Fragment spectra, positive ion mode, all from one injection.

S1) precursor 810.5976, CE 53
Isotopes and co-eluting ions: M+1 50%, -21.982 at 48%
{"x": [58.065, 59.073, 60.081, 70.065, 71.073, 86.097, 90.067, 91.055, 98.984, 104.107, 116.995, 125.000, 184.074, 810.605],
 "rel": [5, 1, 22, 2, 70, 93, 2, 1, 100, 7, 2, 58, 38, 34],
 "assignment": ["C3H8N+", "", "C3H10N+", "", "", "C5H12N+", "", "", "H4O4P+", "C5H14NO+", "", "C2H6O4P+", "C5H15NO4P+", "C46H85NO8P+ precursor"]}
Identity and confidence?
Lipid PC 38:4 (C46H84NO8P, [M+H]+); chains and positions are not fixed. Confidence 0.97. It comes off at 8.6 min.

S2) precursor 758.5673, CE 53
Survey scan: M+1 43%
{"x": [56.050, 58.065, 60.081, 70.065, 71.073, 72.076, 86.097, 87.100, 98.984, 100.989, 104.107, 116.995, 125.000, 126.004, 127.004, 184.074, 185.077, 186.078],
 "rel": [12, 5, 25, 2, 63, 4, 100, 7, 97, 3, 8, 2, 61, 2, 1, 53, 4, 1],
 "assignment": ["C3H6N+", "C3H8N+", "C3H10N+", "", "", "", "C5H12N+", "", "H4O4P+", "", "C5H14NO+", "", "C2H6O4P+", "", "", "C5H15NO4P+", "", ""]}
Which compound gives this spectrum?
PC 34:2, C42H80NO8P, [M+H]+; phosphatidylcholine by its class-specific fragments. Sum composition; the individual chains are not resolved. It comes off at 8.5 min.

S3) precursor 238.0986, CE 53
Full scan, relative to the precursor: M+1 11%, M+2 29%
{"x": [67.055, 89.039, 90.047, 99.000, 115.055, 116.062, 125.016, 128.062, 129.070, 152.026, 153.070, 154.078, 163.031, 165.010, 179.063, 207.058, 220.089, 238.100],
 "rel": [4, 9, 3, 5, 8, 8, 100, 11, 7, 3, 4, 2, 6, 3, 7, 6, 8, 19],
 "assignment": ["C5H7+", "C7H5+", "", "C5H4Cl+", "C9H7+", "", "C7H6Cl+ chlorobenzyl", "C10H8+•", "C10H9+", "C8H7ClN+ (loss of C5H10O)", "", "", "C10H8Cl+ (loss of C3H9NO)", "C9H6ClO+ (loss of C4H11N)", "", "", "", "C13H17ClNO+ precursor"]}
Which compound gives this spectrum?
Level 2: Ketamine | C13H16ClNO | [M+H]+ | CNC1(c2ccccc2Cl)CCCCC1=O. It comes off at 8.5 min.

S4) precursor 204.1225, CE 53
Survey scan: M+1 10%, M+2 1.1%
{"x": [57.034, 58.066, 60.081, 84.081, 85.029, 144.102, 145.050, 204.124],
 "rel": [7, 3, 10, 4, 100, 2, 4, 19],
 "assignment": ["C3H5O+", "C3H8N+ dimethyliminium", "C3H10N+ protonated trimethylamine", "C5H10N+", "C4H5O2+ acylcarnitine marker", "C7H14NO2+ (loss of C2H4O2)", "", "C9H18NO4+ precursor"]}
Identity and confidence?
Acetylcarnitine, C9H17NO4, [M+H]+, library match (level 2). SMILES CC(=O)OC(CC(=O)[O-])C[N+](C)(C)C Lipid shorthand: CAR 2:0. Compound class: Fatty Acyls. It comes off at 8.8 min.

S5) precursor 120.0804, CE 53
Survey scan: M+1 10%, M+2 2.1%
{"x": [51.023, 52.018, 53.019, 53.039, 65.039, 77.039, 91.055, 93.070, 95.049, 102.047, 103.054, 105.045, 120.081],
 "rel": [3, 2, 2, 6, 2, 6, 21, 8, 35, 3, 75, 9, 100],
 "assignment": ["", "", "", "C4H5+ (loss of C4H5N)", "", "C6H5+ (loss of C2H5N)", "C7H7+ (loss of CH3N)", "C7H9+ (loss of HCN)", "", "", "C8H7+ (loss of NH3)", "", "C8H10N+ precursor"]}
What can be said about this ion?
Ion formula C8H10N+; adduct and structure open. May be an in-source fragment. Confidence 1.00. It comes off at 8.7 min.

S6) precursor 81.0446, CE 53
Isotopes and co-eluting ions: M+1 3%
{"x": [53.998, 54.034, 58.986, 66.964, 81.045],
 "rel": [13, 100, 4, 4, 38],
 "assignment": ["", "C3H4N+ (loss of HCN)", "", "", "C4H5N2+ precursor"]}
What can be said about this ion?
C4H5N2+; most likely C4H4N2 as [M+H]+. No structure assigned. Confidence 0.96. It comes off at 8.5 min.
Ranked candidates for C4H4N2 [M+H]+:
  Pyrimidine, c1cncnc1, p=0.07
  Pyrazine, c1cnccn1, p=0.07
  not listed, p=0.86

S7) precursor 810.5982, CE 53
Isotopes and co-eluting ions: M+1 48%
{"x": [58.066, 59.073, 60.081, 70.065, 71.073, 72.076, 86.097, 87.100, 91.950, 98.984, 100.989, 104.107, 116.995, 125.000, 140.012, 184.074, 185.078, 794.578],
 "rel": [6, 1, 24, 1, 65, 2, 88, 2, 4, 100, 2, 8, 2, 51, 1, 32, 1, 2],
 "assignment": ["C3H8N+", "", "C3H10N+", "", "", "", "C5H12N+", "", "", "H4O4P+", "", "C5H14NO+", "", "C2H6O4P+", "", "C5H15NO4P+", "", ""]}
What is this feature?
Lipid PC 38:4 (C46H84NO8P, [M+H]+); chains and positions are not fixed. Confidence 0.97. It comes off at 8.4 min.

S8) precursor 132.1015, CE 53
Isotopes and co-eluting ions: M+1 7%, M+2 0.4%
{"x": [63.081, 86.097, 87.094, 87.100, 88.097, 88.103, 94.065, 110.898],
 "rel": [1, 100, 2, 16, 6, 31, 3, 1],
 "assignment": ["", "C5H12N+ (loss of CH2O2)", "", "", "", "", "", ""]}
Annotation?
C6H14NO2+; most likely C6H13NO2 as [M+H]+. No structure assigned. Class: Carboxylic acids and derivatives. Confidence 0.95. It comes off at 8.6 min.
Ranked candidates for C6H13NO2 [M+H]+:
  Leucine, CC(C)CC(N)C(=O)O, p=0.13
  Isoleucine, CCC(C)C(N)C(=O)O, p=0.08
  not listed, p=0.79

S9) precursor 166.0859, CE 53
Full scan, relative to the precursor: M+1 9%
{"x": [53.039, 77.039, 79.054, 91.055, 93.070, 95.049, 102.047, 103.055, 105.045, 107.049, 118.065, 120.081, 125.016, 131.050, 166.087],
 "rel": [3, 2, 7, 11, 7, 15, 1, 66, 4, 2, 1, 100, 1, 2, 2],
 "assignment": ["C4H5+", "", "C6H7+ (*c1ccccc1)", "C7H7+ benzyl/tropylium", "C7H9+ (*Cc1ccccc1)", "C6H7O+ (loss of C3H5NO)", "", "C8H7+ (loss of CH5NO2)", "", "C7H7O+ (loss of C2H5NO)", "C8H8N+ (loss of CH4O2)", "C8H10N+ phenylalanine immonium", "", "", "C9H12NO2+ precursor"]}
What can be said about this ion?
[M+H]+ of Phenylalanine (C9H11NO2); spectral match. O=C(O)C(N)Cc1ccccc1. Class: Organic acids and derivatives > Carboxylic acids and derivatives. It comes off at 8.4 min.

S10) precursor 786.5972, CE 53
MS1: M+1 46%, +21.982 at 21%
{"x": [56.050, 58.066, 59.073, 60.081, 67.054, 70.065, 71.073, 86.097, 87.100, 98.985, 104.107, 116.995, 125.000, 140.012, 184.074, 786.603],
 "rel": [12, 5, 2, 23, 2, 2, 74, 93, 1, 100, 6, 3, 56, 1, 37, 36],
 "assignment": ["C3H6N+", "C3H8N+", "", "C3H10N+", "", "", "", "C5H12N+", "", "H4O4P+", "C5H14NO+", "", "C2H6O4P+", "", "C5H15NO4P+", "C44H85NO8P+ precursor"]}
What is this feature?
Ion formula C44H85NO8P+; adduct and structure open. Class: Glycerophospholipids. Confidence 1.00. It comes off at 8.7 min.

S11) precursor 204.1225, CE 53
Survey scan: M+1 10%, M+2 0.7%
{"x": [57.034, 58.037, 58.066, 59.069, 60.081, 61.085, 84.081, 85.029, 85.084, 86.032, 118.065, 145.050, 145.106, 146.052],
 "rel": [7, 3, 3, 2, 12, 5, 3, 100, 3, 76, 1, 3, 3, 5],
 "assignment": ["C3H5O+", "", "", "", "C3H10N+", "", "", "C4H5O2+", "", "", "", "", "", ""]}
Annotation?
Ion formula C9H18NO4+; adduct and structure open. Class: Fatty Acyls. Confidence 1.00. It comes off at 8.5 min.
Ranked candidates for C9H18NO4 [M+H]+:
  Acetylcarnitine, CC(=O)OC(CC(=O)O)C[N+](C)(C)C, p=0.30
  not listed, p=0.70

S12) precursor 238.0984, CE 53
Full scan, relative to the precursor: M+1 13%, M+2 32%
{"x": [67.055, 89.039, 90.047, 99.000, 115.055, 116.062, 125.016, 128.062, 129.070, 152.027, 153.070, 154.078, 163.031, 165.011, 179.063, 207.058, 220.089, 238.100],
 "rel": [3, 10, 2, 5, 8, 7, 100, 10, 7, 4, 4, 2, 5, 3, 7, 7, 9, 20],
 "assignment": ["C5H7+", "C7H5+", "", "C5H4Cl+", "C9H7+", "", "C7H6Cl+ chlorobenzyl", "C10H8+•", "C10H9+", "C8H7ClN+ (loss of C5H10O)", "", "", "C10H8Cl+ (loss of C3H9NO)", "C9H6ClO+ (loss of C4H11N)", "", "", "", "C13H17ClNO+ precursor"]}
Annotation?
Ketamine, C13H16ClNO, [M+H]+, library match (level 2). SMILES CNC1(c2ccccc2Cl)CCCCC1=O. It comes off at 8.8 min.

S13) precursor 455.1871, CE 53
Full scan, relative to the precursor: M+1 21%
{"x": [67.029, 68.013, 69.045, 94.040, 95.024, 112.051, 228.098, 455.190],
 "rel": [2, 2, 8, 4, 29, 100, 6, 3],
 "assignment": ["", "", "C3H5N2+", "C4H4N3+", "C4H3N2O+", "C4H6N3O+", "C9H14N3O4+", "C18H27N6O8+ precursor"]}
Annotation?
Ion formula C18H27N6O8+; adduct and structure open. Confidence 1.00. It comes off at 8.7 min.
Ranked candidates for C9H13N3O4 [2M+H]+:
  Deoxycytidine, N=c1ccn(C2CC(O)C(CO)O2)c(O)n1, p=0.30
  CC1OC(n2ccc(N)nc2=O)C(O)C1O, p=0.24
  CC1OC(n2ccc(N)nc2=O)OC1CO, p=0.04
  Pentopyranine-C, N=c1ccn(C2OCC(O)CC2O)c(O)n1, p=0.03
  not listed, p=0.39

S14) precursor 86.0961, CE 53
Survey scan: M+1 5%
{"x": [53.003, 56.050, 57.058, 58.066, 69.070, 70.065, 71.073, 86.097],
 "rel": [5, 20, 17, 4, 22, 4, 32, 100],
 "assignment": ["", "C3H6N+ (loss of C2H6)", "", "C3H8N+ (loss of C2H4)", "C5H9+ (loss of NH3)", "C4H8N+ (loss of CH4)", "", "C5H12N+ precursor"]}
Which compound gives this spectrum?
Ion formula C5H12N+; adduct and structure open. Confidence 1.00. It comes off at 8.5 min.

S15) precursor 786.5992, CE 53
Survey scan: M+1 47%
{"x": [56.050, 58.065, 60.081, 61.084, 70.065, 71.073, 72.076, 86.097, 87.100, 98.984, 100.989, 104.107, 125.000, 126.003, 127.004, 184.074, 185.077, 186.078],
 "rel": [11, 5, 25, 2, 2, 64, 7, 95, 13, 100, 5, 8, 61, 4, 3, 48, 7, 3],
 "assignment": ["C3H6N+", "C3H8N+", "C3H10N+", "", "", "", "", "C5H12N+", "", "H4O4P+", "", "C5H14NO+", "C2H6O4P+", "", "", "C5H15NO4P+", "", ""]}
Identity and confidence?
Ion formula C44H85NO8P+; adduct and structure open. Class: Glycerophospholipids. Confidence 1.00. It comes off at 8.4 min.

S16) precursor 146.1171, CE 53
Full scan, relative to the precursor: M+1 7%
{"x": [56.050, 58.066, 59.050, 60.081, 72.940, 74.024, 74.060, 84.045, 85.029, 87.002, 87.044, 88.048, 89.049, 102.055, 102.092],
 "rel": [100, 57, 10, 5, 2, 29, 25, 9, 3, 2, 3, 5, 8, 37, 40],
 "assignment": ["C3H6N+ (loss of C4H10O2)", "C3H8N+ (loss of C4H8O2)", "C3H7O+ (loss of C4H9NO)", "C3H10N+ (loss of C4H6O2)", "", "C2H4NO2+ (loss of C5H12)", "C3H8NO+ (loss of C4H8O)", "C4H6NO+ (loss of C3H10O)", "", "", "", "", "", "C4H8NO2+ (loss of C3H8)", "C5H12NO+ (loss of C2H4O)"]}
Identity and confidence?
Ion formula C7H16NO2+; adduct and structure open. Confidence 0.97. It comes off at 8.8 min.

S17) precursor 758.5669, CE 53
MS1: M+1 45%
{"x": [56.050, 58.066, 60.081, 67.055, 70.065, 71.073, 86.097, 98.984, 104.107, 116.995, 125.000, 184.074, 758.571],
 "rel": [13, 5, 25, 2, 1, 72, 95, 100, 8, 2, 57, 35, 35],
 "assignment": ["", "", "", "", "", "", "C5H12N+", "H4O4P+", "C5H14NO+", "", "C2H6O4P+", "C5H15NO4P+", "C42H81NO8P+ precursor"]}
Identity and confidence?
[M+H]+ of PC 34:2, C42H80NO8P; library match, given at the level the spectrum supports. It comes off at 8.7 min.

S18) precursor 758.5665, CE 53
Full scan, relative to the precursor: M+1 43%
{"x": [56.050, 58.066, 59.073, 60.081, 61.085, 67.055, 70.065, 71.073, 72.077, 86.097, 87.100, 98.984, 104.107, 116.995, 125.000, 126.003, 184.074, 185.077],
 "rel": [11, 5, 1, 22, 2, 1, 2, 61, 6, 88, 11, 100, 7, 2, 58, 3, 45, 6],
 "assignment": ["", "", "", "", "", "", "", "", "", "C5H12N+", "", "H4O4P+", "C5H14NO+", "", "C2H6O4P+", "", "C5H15NO4P+", ""]}
What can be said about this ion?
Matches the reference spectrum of PC 34:2: C42H80NO8P, ion [M+H]+. Compound class: phosphatidylcholine. It comes off at 8.5 min.

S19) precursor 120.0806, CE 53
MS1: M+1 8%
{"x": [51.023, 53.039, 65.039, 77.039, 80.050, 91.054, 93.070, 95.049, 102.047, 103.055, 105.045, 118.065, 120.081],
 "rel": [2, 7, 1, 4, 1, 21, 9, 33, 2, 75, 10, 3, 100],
 "assignment": ["", "C4H5+ (loss of C4H5N)", "", "C6H5+ (loss of C2H5N)", "", "C7H7+ (loss of CH3N)", "C7H9+ (loss of HCN)", "", "", "C8H7+ (loss of NH3)", "", "", "C8H10N+ precursor"]}
What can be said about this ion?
Ion formula C8H10N+; adduct and structure open. May be an in-source fragment. Confidence 1.00. It comes off at 8.4 min.

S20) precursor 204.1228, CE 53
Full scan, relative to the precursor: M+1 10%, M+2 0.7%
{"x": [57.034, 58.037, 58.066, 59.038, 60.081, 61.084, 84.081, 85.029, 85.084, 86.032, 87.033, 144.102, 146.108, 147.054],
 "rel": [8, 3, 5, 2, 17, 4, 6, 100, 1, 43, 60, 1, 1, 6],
 "assignment": ["C3H5O+", "", "C3H8N+", "", "C3H10N+", "", "C5H10N+", "C4H5O2+", "", "", "", "", "", ""]}
What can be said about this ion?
Ion formula C9H18NO4+; adduct and structure open. Confidence 1.00. It comes off at 8.6 min.

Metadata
Sample origin: Rattus norvegicus
Instrument: Thermo Q Exactive Orbitrap
Preparation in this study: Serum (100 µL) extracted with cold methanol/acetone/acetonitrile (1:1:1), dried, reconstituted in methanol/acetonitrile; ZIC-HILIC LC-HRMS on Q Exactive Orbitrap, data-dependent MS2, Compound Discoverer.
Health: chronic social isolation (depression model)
Material: serum
Time: 3 weeks treatment
Dose: 15 mg/kg/day
Treatment: fluoxetine
Data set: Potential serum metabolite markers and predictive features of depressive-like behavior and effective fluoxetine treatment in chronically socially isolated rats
